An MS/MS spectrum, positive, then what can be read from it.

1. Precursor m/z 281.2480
strong (>30%): 133.0641
medium (5-30%): 151.0280 150.0257 135.0795 [C9H11O+ loss of C9H22O] 107.0854 [C8H11+ loss of C10H22O2] 105.0691 [C8H9+ loss of C10H24O2]
weak (<5%): 263.2348 [C18H31O+ loss of H2O] 263.1251 151.0738 149.0231 147.0637 119.0855 91.0540 69.0343 [C4H5O+]
Result: Level 4: C18H33O2+. RT 0.9 min.

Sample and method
Species: Ovis aries
Run details: treatment: gestational BPA; material: plasma; dose: medium
Title: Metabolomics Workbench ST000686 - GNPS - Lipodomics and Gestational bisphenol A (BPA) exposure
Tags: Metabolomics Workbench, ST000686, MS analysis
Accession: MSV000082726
